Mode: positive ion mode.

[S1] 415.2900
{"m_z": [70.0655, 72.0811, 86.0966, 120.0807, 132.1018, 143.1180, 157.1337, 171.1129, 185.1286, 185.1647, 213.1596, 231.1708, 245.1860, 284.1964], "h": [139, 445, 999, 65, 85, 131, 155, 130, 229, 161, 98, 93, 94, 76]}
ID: Ion C20H39N4O5+, likely [M+H]+ of C20H38N4O5; structure open. Likely class: Polypeptides. Elutes at 2.5 min.
Structure candidates for C20H38N4O5 [M+H]+, most likely first: CCC(C)C(NC(=O)C(NC(=O)C(NC(=O)C(C)N)C(C)CC)C(C)C)C(=O)O (in silico): 0.07; CCC(C)C(NC(=O)C(C)N)C(=O)NC(C(=O)NC(CC(C)C)C(=O)O)C(C)C (in silico): 0.03; none of these: 0.90

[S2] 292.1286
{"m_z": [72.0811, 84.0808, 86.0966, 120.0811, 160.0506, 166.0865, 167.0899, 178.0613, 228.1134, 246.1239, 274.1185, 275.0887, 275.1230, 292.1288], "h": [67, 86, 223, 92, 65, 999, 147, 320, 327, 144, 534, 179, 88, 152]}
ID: Ion C14H18N3O4+, likely [M+H]+ of C14H17N3O4; structure open. Elutes at 2.5 min.

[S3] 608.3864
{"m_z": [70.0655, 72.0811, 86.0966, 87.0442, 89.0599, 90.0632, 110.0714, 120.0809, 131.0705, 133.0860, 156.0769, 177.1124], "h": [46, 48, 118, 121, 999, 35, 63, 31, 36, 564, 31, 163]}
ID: The ion is C26H58NO14+. Elutes at 2.5 min.

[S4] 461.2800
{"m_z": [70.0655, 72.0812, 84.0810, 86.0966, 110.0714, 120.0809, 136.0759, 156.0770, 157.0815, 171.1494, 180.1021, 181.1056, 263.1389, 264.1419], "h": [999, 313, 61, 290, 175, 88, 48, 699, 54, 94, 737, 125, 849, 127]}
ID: Ion C24H37N4O5+, likely [M+H]+ of C24H36N4O5; structure open. Likely class: Polypeptides. Elutes at 2.5 min.
Structure candidates for C24H36N4O5 [M+H]+, most likely first: CC(C)C(N)C(=O)NC(C(=O)N1CCCC1C(=O)NC(Cc1ccccc1)C(=O)O)C(C)C (in silico): 0.21; none of these: 0.79

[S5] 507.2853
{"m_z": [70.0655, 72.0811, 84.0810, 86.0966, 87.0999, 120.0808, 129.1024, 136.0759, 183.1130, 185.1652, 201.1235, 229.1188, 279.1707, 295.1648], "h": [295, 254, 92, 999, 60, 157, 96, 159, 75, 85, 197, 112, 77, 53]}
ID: Ion C25H39N4O7+, likely [M+H]+ of C25H38N4O7; structure open. Likely class: Polypeptides. Elutes at 2.7 min.

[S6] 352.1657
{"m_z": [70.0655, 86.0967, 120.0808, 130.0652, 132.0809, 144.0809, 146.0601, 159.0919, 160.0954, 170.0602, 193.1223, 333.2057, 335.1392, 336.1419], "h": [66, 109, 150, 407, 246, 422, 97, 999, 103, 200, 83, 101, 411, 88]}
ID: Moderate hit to Trp-Phe, NC(Cc1c[nH]c2ccccc12)C(=O)NC(Cc1ccccc1)C(=O)O; C20H21N3O3 as [M+H]+. The formula is firmer than the structure. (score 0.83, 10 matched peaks). Elutes at 2.7 min.

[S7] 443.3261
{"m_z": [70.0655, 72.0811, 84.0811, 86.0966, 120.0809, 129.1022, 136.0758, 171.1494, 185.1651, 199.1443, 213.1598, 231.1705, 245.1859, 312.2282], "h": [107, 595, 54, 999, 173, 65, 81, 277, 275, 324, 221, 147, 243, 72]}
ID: Ion C22H43N4O5+, likely [M+H]+ of C22H42N4O5; structure open. Elutes at 2.7 min.

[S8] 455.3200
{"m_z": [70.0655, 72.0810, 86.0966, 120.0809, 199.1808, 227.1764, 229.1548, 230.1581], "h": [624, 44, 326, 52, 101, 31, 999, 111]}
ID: The ion is C23H43N4O5+. Elutes at 2.8 min.

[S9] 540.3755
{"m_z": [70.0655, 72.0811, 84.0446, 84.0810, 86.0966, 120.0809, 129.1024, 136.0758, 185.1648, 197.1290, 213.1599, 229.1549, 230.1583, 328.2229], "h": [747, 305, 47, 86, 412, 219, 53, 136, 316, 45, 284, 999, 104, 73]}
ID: Ion C27H50N5O6+, likely [M+H]+ of C27H49N5O6; structure open. Elutes at 2.9 min.

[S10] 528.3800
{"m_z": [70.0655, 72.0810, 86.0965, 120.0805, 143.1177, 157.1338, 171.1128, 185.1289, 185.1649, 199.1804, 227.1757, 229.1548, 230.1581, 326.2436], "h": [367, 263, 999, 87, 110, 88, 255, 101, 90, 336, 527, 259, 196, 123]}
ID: Ion C26H50N5O6+, likely [M+H]+ of C26H49N5O6; structure open. Elutes at 3.0 min.

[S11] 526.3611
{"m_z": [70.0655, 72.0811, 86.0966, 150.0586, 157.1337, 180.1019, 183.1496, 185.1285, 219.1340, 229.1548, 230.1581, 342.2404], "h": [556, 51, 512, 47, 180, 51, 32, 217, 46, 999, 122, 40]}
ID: Ion C26H48N5O6+, likely [M+H]+ of C26H47N5O6; structure open. Elutes at 3.0 min.

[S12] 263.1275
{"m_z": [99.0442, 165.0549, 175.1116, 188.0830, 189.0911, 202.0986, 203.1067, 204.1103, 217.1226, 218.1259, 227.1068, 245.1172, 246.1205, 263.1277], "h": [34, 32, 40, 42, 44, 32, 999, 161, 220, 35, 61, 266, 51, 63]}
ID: The ion is C15H19O4+. Elutes at 3.1 min.

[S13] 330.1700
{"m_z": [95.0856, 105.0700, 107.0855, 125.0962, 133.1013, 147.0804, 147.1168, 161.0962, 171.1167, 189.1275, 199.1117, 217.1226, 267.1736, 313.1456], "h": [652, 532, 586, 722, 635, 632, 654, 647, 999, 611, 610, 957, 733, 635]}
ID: The ion is C19H24NO4+. Elutes at 3.1 min.

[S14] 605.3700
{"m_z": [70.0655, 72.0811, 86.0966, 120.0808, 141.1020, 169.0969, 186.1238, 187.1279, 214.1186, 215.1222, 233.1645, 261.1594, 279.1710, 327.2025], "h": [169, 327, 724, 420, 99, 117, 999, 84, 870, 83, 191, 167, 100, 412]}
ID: Ion C30H49N6O7+, likely [M+H]+ of C30H48N6O7; structure open. Elutes at 3.1 min.

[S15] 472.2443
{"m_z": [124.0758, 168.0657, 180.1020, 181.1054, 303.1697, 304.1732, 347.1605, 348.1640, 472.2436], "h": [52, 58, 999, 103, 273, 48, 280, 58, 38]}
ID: Unassigned. Elutes at 3.2 min.

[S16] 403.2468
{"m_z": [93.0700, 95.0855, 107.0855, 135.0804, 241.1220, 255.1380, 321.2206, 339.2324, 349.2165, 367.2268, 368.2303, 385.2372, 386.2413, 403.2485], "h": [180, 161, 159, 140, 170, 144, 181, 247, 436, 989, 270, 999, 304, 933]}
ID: Tentative: Dehydrocholic acid (C24H34O5, [M+H]+), CC(CCC(=O)O)C1CCC2C3C(=O)CC4CC(=O)CCC4(C)C3CC(=O)C12C, or a close isomer. Elutes at 3.3 min.

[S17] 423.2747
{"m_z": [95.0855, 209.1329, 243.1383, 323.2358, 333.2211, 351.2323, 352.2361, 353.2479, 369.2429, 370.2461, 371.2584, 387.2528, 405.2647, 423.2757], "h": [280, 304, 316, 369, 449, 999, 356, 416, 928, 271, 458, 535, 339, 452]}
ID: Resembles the [M+H]+ spectrum of 3-alpha-7-beta-12-keto (CC(CCC(=O)O)C1CCC2C3C(O)CC4CC(O)CCC4(C)C3CC(=O)C12C, m/z 407.2792); the precursor differs by +O. That gives C24H38O6 ([M+H]+). The link is tentative. Elutes at 3.4 min.

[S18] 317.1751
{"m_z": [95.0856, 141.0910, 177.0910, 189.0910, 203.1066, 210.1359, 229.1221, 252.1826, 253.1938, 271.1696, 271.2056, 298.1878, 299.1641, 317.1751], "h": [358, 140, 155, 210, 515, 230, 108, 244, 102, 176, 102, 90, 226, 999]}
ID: The ion is C19H25O4+. Elutes at 3.5 min.

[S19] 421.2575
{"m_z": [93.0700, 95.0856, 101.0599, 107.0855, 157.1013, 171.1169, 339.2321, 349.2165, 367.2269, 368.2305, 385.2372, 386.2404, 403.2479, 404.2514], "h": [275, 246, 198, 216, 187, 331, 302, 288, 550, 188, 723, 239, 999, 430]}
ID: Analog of Digitoxigenin (CC12CCC(O)CC1CCC1C2CCC2(C)C(C3=CC(=O)OC3)CCC12O); mass difference +46.0055, +CH2O2. Likely C24H36O6, observed as [M+H]+. The formula is firmer than the structure. Elutes at 3.5 min.

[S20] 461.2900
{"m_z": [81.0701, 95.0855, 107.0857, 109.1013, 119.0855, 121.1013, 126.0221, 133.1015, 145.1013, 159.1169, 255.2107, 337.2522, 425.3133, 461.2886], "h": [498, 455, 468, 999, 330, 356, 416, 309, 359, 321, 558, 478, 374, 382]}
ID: The ion is C27H41O6+. Elutes at 3.6 min.

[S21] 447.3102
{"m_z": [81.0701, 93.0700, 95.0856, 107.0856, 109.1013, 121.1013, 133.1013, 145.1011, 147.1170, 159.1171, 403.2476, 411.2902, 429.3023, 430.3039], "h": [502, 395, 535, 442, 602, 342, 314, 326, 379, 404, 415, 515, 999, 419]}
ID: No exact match. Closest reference: a known compound, CC(CCC(=O)O)C1CCC2C3CC(=O)C4CC(O)CCC4(C)C3CCC12C ([M+H]+ 391.2843), shifted by +56.0262 (+C3H4O). Likely C27H42O5, observed as [M+H]+. The scaffold is a hypothesis. Elutes at 3.6 min.

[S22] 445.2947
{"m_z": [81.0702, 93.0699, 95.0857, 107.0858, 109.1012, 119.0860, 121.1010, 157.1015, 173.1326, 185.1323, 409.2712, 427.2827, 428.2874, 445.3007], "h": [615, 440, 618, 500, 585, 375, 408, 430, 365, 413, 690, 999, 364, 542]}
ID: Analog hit: Bufalin | CC12CCC(O)CC1CCC1C2CCC2(C)C(c3ccc(=O)oc3)CCC12O | [M+H]+ | delta +58.0419 | +C3H6O. So [M+H]+ of C27H40O5. The scaffold is a hypothesis. Elutes at 3.6 min.

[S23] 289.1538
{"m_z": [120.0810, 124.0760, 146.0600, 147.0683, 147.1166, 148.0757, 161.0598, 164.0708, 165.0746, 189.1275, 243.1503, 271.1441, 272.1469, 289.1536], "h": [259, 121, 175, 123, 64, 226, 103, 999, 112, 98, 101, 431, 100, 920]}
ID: The ion is C16H21N2O3+. Elutes at 3.7 min.

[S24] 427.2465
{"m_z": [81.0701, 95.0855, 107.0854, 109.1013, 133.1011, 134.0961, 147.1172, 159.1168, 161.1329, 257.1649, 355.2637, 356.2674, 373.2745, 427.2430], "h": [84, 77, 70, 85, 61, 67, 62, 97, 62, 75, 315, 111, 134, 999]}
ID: Ion C24H36NaO5+, likely [M+Na]+ of C24H36O5; structure open. Likely class: Steroids and steroid derivatives. Another ion of the same compound would help confirm this. Elutes at 3.9 min.

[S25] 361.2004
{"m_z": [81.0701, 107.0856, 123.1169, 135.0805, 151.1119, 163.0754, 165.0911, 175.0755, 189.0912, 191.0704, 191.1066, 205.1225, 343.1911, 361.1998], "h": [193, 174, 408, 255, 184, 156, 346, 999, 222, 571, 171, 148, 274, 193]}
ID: The ion is C21H29O5+. Elutes at 3.9 min.

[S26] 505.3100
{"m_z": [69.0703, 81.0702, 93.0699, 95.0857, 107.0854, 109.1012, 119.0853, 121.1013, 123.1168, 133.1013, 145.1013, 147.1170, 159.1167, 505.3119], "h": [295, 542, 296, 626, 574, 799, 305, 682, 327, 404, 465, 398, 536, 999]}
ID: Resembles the [M+H]+ spectrum of 11-Keto-beta-boswellic acid (CC1CCC2(C)CCC3(C)C(=CC(=O)C4C5(C)CCC(O)C(C)(C(=O)O)C5CCC43C)C2C1C, m/z 471.3469); the precursor differs by +Cl -H. Ion C30H46ClO4+, neutral C30H45ClO4. The formula is firmer than the structure. Elutes at 4.1 min.

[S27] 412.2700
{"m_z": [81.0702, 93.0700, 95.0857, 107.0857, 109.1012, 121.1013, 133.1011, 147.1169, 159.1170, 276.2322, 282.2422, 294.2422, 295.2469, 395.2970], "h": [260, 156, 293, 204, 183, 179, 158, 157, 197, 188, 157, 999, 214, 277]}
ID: The ion is C22H38NO6+. Elutes at 4.2 min.

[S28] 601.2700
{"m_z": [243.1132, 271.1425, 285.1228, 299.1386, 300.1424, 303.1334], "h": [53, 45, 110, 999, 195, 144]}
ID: The ion is C33H37N4O7+. Elutes at 4.2 min.

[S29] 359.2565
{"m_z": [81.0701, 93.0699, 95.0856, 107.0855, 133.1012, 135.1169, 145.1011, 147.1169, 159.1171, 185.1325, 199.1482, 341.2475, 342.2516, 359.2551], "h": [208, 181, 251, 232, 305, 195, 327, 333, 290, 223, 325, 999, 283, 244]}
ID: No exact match. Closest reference: Muricholic acid, CC(CCC(=O)O)C1CCC2C3C(O)C(O)C4CC(O)CCC4(C)C3CCC12C ([M+H-2H2O]+ 373.2737), shifted by -14.0157 (-CH2). Ion formula C23H35O3+. The link is tentative. Elutes at 4.3 min.

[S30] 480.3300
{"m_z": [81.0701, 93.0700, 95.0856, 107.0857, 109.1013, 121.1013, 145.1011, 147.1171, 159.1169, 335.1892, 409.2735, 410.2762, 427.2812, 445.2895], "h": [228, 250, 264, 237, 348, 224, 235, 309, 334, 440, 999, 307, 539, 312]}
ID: Ion C27H46NO6+, likely [M+NH4]+ of C27H42O6; structure open. Elutes at 4.3 min.

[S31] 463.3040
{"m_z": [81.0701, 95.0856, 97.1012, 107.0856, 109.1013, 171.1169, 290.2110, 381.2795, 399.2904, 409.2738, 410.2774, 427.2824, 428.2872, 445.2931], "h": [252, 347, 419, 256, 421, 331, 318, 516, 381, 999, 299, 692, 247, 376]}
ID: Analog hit: a known compound | CC(CCC(=O)O)C1CCC2C3C(=O)C(O)C4CC(O)CCC4(C)C3CCC12C | [M+H]+ | delta +56.0262 | +C3H4O. Ion C27H43O6+, neutral C27H42O6. The formula is firmer than the structure. Elutes at 4.3 min.

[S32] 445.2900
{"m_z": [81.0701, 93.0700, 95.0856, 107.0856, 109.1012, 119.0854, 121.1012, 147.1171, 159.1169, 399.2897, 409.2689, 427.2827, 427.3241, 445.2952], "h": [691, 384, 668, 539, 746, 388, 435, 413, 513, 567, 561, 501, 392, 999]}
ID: Formula only (level 4): ion C25H42NaO5+; adduct uncertain. Elutes at 4.3 min.

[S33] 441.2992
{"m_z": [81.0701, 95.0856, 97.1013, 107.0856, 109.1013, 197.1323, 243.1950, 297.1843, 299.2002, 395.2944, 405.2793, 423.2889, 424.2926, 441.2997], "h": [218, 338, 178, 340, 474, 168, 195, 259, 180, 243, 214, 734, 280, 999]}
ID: The ion is C28H41O4+. Elutes at 4.3 min.

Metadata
Species: Rattus norvegicus
Acquired on: Q Exactive
Preparation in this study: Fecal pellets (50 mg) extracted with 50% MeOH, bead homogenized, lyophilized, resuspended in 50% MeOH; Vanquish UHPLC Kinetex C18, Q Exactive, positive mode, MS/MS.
Material: feces
Study: ONR RatStudy
Tags: Sleep Deprivation
